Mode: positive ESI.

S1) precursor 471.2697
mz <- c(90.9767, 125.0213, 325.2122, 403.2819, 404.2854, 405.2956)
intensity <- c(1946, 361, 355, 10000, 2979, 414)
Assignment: No annotation. RT = 402 s

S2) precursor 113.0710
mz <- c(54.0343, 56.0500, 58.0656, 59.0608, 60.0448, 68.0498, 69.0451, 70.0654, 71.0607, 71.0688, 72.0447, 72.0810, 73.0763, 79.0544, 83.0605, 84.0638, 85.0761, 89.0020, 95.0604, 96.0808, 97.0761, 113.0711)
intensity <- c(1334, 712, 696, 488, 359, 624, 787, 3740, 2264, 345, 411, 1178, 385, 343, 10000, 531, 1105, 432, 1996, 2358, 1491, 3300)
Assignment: Ion C5H9N2O+, likely [M+H]+ of C5H8N2O; structure open. Estimated probability 0.77. RT = 432 s.
Peaks: 54.0343 C3H4N+; 56.0500 C3H6N+; 58.0656 C3H8N+; 59.0608 C2H7N2+; 68.0498 C4H6N+; 69.0451 C3H5N2+; 70.0654 C4H8N+; 71.0607 C3H7N2+; 72.0447 C3H6NO+; 83.0605 C4H7N2+; 85.0761 C4H9N2+; 95.0604 C5H7N2+; 113.0711 C5H9N2O+ (precursor)

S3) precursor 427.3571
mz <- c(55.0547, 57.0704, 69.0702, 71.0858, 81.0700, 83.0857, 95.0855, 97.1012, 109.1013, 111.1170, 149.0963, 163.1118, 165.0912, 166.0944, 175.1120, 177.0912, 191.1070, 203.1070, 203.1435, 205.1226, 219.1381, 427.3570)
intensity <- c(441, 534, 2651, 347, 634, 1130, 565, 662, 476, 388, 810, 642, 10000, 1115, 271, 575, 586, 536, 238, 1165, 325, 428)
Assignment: Composition C29H47O2+; not identified further. Class: Prenol lipids. Estimated probability 0.99. RT = 408 s.
Peaks: 55.0547 C4H7+; 57.0704 C4H9+; 69.0702 C5H9+; 81.0700 C6H9+; 83.0857 C6H11+; 95.0855 C7H11+; 97.1012 C7H13+; 109.1013 C8H13+; 149.0963 C10H13O+; 163.1118 C11H15O+; 165.0912 C10H13O2+; 177.0912 C11H13O2+; 191.1070 C12H15O2+; 203.1070 C13H15O2+; 205.1226 C13H17O2+; 427.3570 C29H47O2+ (precursor)

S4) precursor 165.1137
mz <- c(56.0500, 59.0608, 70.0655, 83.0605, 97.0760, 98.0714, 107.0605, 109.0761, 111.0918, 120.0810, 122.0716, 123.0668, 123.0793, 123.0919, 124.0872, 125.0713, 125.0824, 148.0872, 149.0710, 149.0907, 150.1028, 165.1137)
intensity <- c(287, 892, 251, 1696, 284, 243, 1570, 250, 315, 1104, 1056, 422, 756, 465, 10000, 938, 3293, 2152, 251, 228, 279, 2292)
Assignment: Composition C8H13N4+; not identified further. Estimated probability 1.00. RT = 420 s.
Peaks: 59.0608 C2H7N2+; 83.0605 C4H7N2+; 107.0605 C6H7N2+; 122.0716 C6H8N3+; 123.0668 C5H7N4+; 123.0919 C7H11N2+; 124.0872 C6H10N3+; 125.0824 C5H9N4+; 148.0872 C8H10N3+; 165.1137 C8H13N4+ (precursor)

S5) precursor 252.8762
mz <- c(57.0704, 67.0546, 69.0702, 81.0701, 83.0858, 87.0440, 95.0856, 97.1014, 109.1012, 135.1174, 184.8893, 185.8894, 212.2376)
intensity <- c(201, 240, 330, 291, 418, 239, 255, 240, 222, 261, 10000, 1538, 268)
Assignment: Unassigned. RT = 419 s

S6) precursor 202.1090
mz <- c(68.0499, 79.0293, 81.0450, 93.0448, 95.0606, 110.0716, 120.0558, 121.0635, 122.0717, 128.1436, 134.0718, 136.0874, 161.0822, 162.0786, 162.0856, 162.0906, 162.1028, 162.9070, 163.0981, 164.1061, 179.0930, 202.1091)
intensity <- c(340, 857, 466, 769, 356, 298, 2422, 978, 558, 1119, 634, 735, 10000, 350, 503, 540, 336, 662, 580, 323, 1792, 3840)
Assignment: Composition C10H12N5+; not identified further. Estimated probability 0.99. RT = 437 s.
Peaks: 79.0293 C4H3N2+; 81.0450 C4H5N2+; 93.0448 C5H5N2+; 120.0558 C6H6N3+; 122.0717 C6H8N3+; 134.0718 C7H8N3+; 136.0874 C7H10N3+; 161.0822 C8H9N4+; 163.0981 C8H11N4+; 202.1091 C10H12N5+ (precursor)

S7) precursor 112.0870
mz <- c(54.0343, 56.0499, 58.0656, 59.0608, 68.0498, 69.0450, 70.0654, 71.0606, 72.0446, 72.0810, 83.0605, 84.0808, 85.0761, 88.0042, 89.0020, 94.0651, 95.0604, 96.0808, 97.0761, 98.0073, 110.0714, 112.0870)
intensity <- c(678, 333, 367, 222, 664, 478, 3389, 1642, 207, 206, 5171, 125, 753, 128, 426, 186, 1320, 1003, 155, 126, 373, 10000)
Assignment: Composition C5H10N3+; not identified further. Estimated probability 1.00. RT = 436 s.
Peaks: 54.0343 C3H4N+; 56.0499 C3H6N+; 58.0656 C3H8N+; 59.0608 C2H7N2+; 68.0498 C4H6N+; 69.0450 C3H5N2+; 70.0654 C4H8N+; 71.0606 C3H7N2+; 83.0605 C4H7N2+; 85.0761 C4H9N2+; 95.0604 C5H7N2+; 112.0870 C5H10N3+ (precursor)

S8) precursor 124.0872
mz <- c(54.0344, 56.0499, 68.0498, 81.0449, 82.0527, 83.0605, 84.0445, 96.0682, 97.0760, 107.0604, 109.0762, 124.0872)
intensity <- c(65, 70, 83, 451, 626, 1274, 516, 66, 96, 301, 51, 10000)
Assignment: Composition C6H10N3+; not identified further. Estimated probability 1.00. RT = 424 s.
Peaks: 54.0344 C3H4N+; 56.0499 C3H6N+; 68.0498 C4H6N+; 81.0449 C4H5N2+; 83.0605 C4H7N2+; 97.0760 C5H9N2+; 107.0604 C6H7N2+; 124.0872 C6H10N3+ (precursor)

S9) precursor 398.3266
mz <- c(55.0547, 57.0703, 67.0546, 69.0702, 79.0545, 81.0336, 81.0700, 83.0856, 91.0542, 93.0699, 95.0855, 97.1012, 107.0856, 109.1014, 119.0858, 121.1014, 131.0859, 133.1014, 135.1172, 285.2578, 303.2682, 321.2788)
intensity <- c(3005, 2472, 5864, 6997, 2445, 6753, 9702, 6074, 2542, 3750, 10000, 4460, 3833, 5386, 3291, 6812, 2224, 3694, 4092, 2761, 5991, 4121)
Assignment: Ion C23H44NO4+, likely [M+NH4]+ of C23H40O4; structure open. Estimated probability 0.99. RT = 403 s.
Peaks: 55.0547 C4H7+; 57.0703 C4H9+; 67.0546 C5H7+; 69.0702 C5H9+; 79.0545 C6H7+; 81.0336 C5H5O+; 81.0700 C6H9+; 83.0856 C6H11+; 91.0542 C7H7+; 93.0699 C7H9+; 95.0855 C7H11+; 97.1012 C7H13+; 107.0856 C8H11+; 109.1014 C8H13+; 119.0858 C9H11+; 121.1014 C9H13+; 131.0859 C10H11+; 133.1014 C10H13+; 135.1172 C10H15+; 285.2578 C21H33+; 303.2682 C21H35O+; 321.2788 C21H37O2+
Chance of each structure for C23H40O4 [M+NH4]+: Persin, CCCCCC=CCC=CCCCCCCCC(=O)CC(O)COC(C)=O, p=20%; something else, p=80%

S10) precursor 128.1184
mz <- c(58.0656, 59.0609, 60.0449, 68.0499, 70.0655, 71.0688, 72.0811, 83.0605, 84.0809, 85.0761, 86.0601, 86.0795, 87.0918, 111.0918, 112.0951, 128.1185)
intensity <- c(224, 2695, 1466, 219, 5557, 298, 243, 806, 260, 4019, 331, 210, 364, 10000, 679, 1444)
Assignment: Composition C6H14N3+; not identified further. Estimated probability 1.00. RT = 442 s.
Peaks: 59.0609 C2H7N2+; 70.0655 C4H8N+; 83.0605 C4H7N2+; 85.0761 C4H9N2+; 111.0918 C6H11N2+; 128.1185 C6H14N3+ (precursor)
Chance of each structure for C6H13N3 [M+H]+: 2-(2-methyl-4,5-dihydroimidazol-1-yl)ethanamine, CC1=NCCN1CCN, p=10%; something else, p=90%

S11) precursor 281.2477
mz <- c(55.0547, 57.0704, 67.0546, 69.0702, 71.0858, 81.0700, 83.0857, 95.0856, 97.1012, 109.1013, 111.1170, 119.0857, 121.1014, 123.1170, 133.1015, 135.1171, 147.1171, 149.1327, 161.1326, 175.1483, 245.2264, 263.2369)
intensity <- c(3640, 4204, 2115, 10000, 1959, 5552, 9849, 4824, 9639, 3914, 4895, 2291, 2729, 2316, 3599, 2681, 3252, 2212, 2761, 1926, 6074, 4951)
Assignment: Composition C18H33O2+; not identified further. Class: Fatty Acyls. Estimated probability 1.00. RT = 399 s.
Peaks: 55.0547 C4H7+; 57.0704 C4H9+; 67.0546 C5H7+; 69.0702 C5H9+; 71.0858 C5H11+; 81.0700 C6H9+; 83.0857 C6H11+; 95.0856 C7H11+; 97.1012 C7H13+; 109.1013 C8H13+; 111.1170 C8H15+; 119.0857 C9H11+; 121.1014 C9H13+; 123.1170 C9H15+; 133.1015 C10H13+; 135.1171 C10H15+; 147.1171 C11H15+; 149.1327 C11H17+; 245.2264 C18H29+; 263.2369 C18H31O+

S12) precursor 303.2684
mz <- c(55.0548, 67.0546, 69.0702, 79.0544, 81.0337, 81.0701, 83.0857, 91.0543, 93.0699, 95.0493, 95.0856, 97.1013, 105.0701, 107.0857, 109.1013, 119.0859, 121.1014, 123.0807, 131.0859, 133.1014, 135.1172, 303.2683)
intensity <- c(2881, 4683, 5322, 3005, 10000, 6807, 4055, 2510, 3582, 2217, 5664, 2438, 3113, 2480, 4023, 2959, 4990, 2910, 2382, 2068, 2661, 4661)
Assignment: Composition C21H35O+; not identified further. Estimated probability 1.00. May be an in-source fragment of S9. RT = 403 s.
Peaks: 55.0548 C4H7+; 67.0546 C5H7+; 69.0702 C5H9+; 79.0544 C6H7+; 81.0337 C5H5O+; 81.0701 C6H9+; 83.0857 C6H11+; 91.0543 C7H7+; 93.0699 C7H9+; 95.0493 C6H7O+; 95.0856 C7H11+; 97.1013 C7H13+; 105.0701 C8H9+; 107.0857 C8H11+; 109.1013 C8H13+; 119.0859 C9H11+; 121.1014 C9H13+; 123.0807 C8H11O+; 131.0859 C10H11+; 133.1014 C10H13+; 135.1172 C10H15+; 303.2683 C21H35O+ (precursor)

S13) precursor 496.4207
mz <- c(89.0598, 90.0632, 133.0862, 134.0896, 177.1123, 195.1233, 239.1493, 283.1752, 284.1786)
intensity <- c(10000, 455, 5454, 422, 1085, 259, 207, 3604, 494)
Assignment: Ion C26H58NO7+, likely [M+NH4]+ of C26H54O7; structure open. Class: Organooxygen compounds. Estimated probability 0.91. RT = 396 s.
Peaks: 283.1752 C12H27O7+
Chance of each structure for C26H54O7 [M+NH4]+: 3,6,9,12,15,18-Hexaoxadotriacontan-1-ol, CCCCCCCCCCCCCCOCCOCCOCCOCCOCCOCCO, p=30%; CCCCCCCCCCCCC(C)OCCOCCOCCOCCOCCOCCO (in silico), p=7%; something else, p=63%

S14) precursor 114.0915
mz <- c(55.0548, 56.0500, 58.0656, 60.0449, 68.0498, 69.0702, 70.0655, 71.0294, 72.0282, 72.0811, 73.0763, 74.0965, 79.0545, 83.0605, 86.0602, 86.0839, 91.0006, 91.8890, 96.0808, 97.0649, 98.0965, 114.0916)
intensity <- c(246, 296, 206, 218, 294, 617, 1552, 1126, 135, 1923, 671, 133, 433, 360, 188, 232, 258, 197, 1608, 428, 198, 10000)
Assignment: Composition C6H12NO+; not identified further. Estimated probability 1.00. RT = 381 s.
Peaks: 55.0548 C4H7+; 56.0500 C3H6N+; 58.0656 C3H8N+; 60.0449 C2H6NO+; 68.0498 C4H6N+; 69.0702 C5H9+; 70.0655 C4H8N+; 72.0811 C4H10N+; 79.0545 C6H7+; 86.0602 C4H8NO+; 96.0808 C6H10N+; 97.0649 C6H9O+; 114.0916 C6H12NO+ (precursor)

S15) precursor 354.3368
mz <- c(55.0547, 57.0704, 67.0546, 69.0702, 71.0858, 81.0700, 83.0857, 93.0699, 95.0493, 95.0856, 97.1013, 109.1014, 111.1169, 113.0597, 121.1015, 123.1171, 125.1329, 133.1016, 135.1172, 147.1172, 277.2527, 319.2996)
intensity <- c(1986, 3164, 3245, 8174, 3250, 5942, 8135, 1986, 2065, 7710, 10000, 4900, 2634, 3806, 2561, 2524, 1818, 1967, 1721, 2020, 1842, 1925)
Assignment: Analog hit: FA 22:1 amide | [M+H]+ | delta +15.9949 | +O. So [M+H]+ of C22H43NO2. The scaffold is a hypothesis. RT = 407 s.
Peaks: 55.0547 C4H7+; 57.0704 C4H9+; 67.0546 C5H7+; 69.0702 C5H9+; 71.0858 C5H11+; 81.0700 C6H9+; 83.0857 C6H11+; 93.0699 C7H9+; 95.0493 C6H7O+; 95.0856 C7H11+; 97.1013 C7H13+; 109.1014 C8H13+; 111.1169 C8H15+; 113.0597 C6H9O2+; 121.1015 C9H13+; 123.1171 C9H15+; 125.1329 C9H17+; 135.1172 C10H15+; 319.2996 C22H39O+

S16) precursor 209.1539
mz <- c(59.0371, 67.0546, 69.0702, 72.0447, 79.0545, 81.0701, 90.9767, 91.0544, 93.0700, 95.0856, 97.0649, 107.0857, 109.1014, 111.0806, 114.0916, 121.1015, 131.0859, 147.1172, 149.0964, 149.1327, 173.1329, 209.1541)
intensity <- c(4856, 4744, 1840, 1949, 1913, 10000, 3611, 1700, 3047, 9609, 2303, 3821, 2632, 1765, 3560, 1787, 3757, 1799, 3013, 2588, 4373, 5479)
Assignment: Composition C13H21O2+; not identified further. Estimated probability 1.00. RT = 412 s.
Peaks: 67.0546 C5H7+; 69.0702 C5H9+; 79.0545 C6H7+; 81.0701 C6H9+; 91.0544 C7H7+; 93.0700 C7H9+; 95.0856 C7H11+; 97.0649 C6H9O+; 107.0857 C8H11+; 109.1014 C8H13+; 111.0806 C7H11O+; 121.1015 C9H13+; 131.0859 C10H11+; 147.1172 C11H15+; 149.0964 C10H13O+; 149.1327 C11H17+; 173.1329 C13H17+; 209.1541 C13H21O2+ (precursor)

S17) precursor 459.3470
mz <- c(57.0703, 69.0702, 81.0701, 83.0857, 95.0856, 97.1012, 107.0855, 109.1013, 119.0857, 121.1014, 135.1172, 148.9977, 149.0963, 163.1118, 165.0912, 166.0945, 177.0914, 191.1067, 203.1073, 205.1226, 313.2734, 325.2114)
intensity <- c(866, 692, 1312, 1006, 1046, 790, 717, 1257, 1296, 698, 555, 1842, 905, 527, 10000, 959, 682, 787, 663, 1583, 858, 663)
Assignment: Composition C29H47O4+; not identified further. Class: Prenol lipids. Estimated probability 1.00. RT = 400 s.
Peaks: 57.0703 C4H9+; 69.0702 C5H9+; 81.0701 C6H9+; 83.0857 C6H11+; 95.0856 C7H11+; 97.1012 C7H13+; 107.0855 C8H11+; 109.1013 C8H13+; 119.0857 C9H11+; 121.1014 C9H13+; 135.1172 C10H15+; 149.0963 C10H13O+; 163.1118 C11H15O+; 165.0912 C10H13O2+; 177.0914 C11H13O2+; 191.1067 C12H15O2+; 203.1073 C13H15O2+; 205.1226 C13H17O2+; 313.2734 C19H37O3+

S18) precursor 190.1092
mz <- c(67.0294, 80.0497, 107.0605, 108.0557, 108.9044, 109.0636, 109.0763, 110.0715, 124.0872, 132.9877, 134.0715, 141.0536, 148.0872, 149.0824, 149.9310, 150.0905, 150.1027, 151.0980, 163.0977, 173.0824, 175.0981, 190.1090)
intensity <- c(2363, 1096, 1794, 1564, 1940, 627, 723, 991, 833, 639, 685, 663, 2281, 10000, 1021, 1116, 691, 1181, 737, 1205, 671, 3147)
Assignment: Composition C9H12N5+; not identified further. Estimated probability 0.99. RT = 434 s.
Peaks: 67.0294 C3H3N2+; 80.0497 C5H6N+; 107.0605 C6H7N2+; 108.0557 C5H6N3+; 109.0763 C6H9N2+; 110.0715 C5H8N3+; 124.0872 C6H10N3+; 134.0715 C7H8N3+; 148.0872 C8H10N3+; 149.0824 C7H9N4+; 150.0905 C7H10N4+•; 150.1027 C8H12N3+; 151.0980 C7H11N4+; 163.0977 C8H11N4+; 173.0824 C9H9N4+; 190.1090 C9H12N5+ (precursor)

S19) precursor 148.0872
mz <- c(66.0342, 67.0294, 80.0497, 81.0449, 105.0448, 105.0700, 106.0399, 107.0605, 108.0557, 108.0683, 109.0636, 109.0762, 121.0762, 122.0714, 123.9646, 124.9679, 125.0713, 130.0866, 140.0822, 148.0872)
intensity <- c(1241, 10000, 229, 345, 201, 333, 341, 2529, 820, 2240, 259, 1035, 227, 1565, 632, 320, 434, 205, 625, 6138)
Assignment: Composition C8H10N3+; not identified further. Estimated probability 1.00. RT = 428 s.
Peaks: 66.0342 C4H4N+; 67.0294 C3H3N2+; 107.0605 C6H7N2+; 108.0557 C5H6N3+; 108.0683 C6H8N2+•; 109.0762 C6H9N2+; 122.0714 C6H8N3+; 148.0872 C8H10N3+ (precursor)
Chance of each structure for C8H9N3 [M+H]+: 5,7-dimethylimidazo[1,2-a]pyrimidine, Cc1cc(C)n2ccnc2n1, p=19%; something else, p=81%

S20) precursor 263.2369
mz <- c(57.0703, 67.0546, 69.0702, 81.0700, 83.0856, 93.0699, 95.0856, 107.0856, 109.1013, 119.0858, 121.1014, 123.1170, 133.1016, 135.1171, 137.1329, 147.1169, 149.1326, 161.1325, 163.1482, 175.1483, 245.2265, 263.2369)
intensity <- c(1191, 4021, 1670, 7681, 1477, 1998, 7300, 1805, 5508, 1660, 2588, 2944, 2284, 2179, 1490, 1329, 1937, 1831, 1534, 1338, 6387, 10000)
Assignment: Composition C18H31O+; not identified further. Class: Fatty Acyls. Estimated probability 1.00. RT = 399 s.
Peaks: 57.0703 C4H9+; 67.0546 C5H7+; 69.0702 C5H9+; 81.0700 C6H9+; 83.0856 C6H11+; 93.0699 C7H9+; 95.0856 C7H11+; 107.0856 C8H11+; 109.1013 C8H13+; 119.0858 C9H11+; 121.1014 C9H13+; 123.1170 C9H15+; 133.1016 C10H13+; 135.1171 C10H15+; 137.1329 C10H17+; 147.1169 C11H15+; 149.1326 C11H17+; 161.1325 C12H17+; 163.1482 C12H19+; 175.1483 C13H19+; 245.2265 C18H29+; 263.2369 C18H31O+ (precursor)

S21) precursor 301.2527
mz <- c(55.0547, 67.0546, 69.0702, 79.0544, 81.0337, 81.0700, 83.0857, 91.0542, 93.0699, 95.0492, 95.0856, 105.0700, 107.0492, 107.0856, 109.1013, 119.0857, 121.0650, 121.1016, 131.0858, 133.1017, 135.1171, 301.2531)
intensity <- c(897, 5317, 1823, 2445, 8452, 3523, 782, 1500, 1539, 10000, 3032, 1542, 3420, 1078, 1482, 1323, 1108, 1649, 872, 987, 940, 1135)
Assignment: Composition C21H33O+; not identified further. Estimated probability 0.99. RT = 392 s.
Peaks: 55.0547 C4H7+; 67.0546 C5H7+; 69.0702 C5H9+; 79.0544 C6H7+; 81.0337 C5H5O+; 81.0700 C6H9+; 83.0857 C6H11+; 91.0542 C7H7+; 93.0699 C7H9+; 95.0492 C6H7O+; 95.0856 C7H11+; 105.0700 C8H9+; 107.0492 C7H7O+; 107.0856 C8H11+; 109.1013 C8H13+; 119.0857 C9H11+; 121.0650 C8H9O+; 121.1016 C9H13+; 131.0858 C10H11+; 133.1017 C10H13+; 135.1171 C10H15+; 301.2531 C21H33O+ (precursor)
Chance of each structure: 2-[(1E,8Z,11Z)-heptadeca-1,8,11-trienyl]furan, CCCCCC=CCC=CCCCCCC=Cc1ccco1 as [M+H]+, p=44%; 1,4-Epoxy-16-hydroxyheneicos-1,3,12,14-tetraene, CCCCCC(O)C=CC=CCCCCCCCc1ccco1 as [M+H-H2O]+, p=9%; something else, p=47%

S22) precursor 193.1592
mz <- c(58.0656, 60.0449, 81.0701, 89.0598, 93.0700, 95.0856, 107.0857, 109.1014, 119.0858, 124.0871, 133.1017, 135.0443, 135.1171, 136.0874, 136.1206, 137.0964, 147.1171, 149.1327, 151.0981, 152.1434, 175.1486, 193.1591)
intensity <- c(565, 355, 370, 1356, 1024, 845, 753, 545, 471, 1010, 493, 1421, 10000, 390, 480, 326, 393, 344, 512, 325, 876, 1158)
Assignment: Composition C13H21O+; not identified further. Estimated probability 0.97. RT = 417 s.
Peaks: 93.0700 C7H9+; 95.0856 C7H11+; 107.0857 C8H11+; 109.1014 C8H13+; 119.0858 C9H11+; 133.1017 C10H13+; 135.1171 C10H15+; 175.1486 C13H19+; 193.1591 C13H21O+ (precursor)
Chance of each structure for C13H20O [M+H]+: Ionone, CC(=O)C=CC1C(C)=CCCC1(C)C, p=25%; beta-ionone, CC(=O)C=CC1=C(C)CCCC1(C)C, p=15%; pseudoionone, CC(=O)C=CC=C(C)CCC=C(C)C, p=7%; CC(=O)CCC1=C(C)C=CCC1(C)C, p=3%; something else, p=50%

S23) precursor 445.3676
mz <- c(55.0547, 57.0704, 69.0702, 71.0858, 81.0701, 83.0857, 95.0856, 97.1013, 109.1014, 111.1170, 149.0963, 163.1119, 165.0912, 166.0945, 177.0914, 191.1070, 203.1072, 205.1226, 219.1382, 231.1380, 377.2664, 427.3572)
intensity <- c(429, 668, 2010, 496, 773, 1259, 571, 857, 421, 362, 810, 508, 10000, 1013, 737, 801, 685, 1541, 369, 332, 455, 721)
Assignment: Composition C29H49O3+; not identified further. Class: Prenol lipids. Estimated probability 1.00. RT = 408 s.
Peaks: 55.0547 C4H7+; 57.0704 C4H9+; 69.0702 C5H9+; 71.0858 C5H11+; 81.0701 C6H9+; 83.0857 C6H11+; 95.0856 C7H11+; 97.1013 C7H13+; 109.1014 C8H13+; 149.0963 C10H13O+; 163.1119 C11H15O+; 165.0912 C10H13O2+; 177.0914 C11H13O2+; 191.1070 C12H15O2+; 203.1072 C13H15O2+; 205.1226 C13H17O2+; 427.3572 C29H47O2+

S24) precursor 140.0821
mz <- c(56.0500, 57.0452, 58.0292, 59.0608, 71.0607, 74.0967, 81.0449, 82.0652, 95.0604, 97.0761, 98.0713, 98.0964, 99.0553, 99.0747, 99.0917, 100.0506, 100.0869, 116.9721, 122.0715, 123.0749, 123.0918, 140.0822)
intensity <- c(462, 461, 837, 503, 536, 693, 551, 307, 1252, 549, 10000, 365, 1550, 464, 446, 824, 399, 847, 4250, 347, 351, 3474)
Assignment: Composition C6H10N3O+; not identified further. Estimated probability 0.99. RT = 438 s.
Peaks: 56.0500 C3H6N+; 57.0452 C2H5N2+; 58.0292 C2H4NO+; 59.0608 C2H7N2+; 71.0607 C3H7N2+; 81.0449 C4H5N2+; 95.0604 C5H7N2+; 97.0761 C5H9N2+; 98.0713 C4H8N3+; 99.0553 C4H7N2O+; 100.0506 C3H6N3O+; 122.0715 C6H8N3+; 140.0822 C6H10N3O+ (precursor)

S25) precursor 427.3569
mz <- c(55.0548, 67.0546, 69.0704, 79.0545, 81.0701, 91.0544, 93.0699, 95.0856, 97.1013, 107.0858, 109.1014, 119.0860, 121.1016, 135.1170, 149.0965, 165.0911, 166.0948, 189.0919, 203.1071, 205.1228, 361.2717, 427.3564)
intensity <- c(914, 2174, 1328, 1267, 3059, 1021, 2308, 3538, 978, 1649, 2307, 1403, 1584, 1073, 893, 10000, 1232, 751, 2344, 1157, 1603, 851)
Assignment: Composition C29H47O2+; not identified further. Class: Prenol lipids. Estimated probability 0.98. RT = 383 s.
Peaks: 55.0548 C4H7+; 67.0546 C5H7+; 69.0704 C5H9+; 79.0545 C6H7+; 81.0701 C6H9+; 91.0544 C7H7+; 93.0699 C7H9+; 95.0856 C7H11+; 97.1013 C7H13+; 107.0858 C8H11+; 109.1014 C8H13+; 119.0860 C9H11+; 121.1016 C9H13+; 135.1170 C10H15+; 149.0965 C10H13O+; 165.0911 C10H13O2+; 189.0919 C12H13O2+; 203.1071 C13H15O2+; 205.1228 C13H17O2+; 427.3564 C29H47O2+ (precursor)
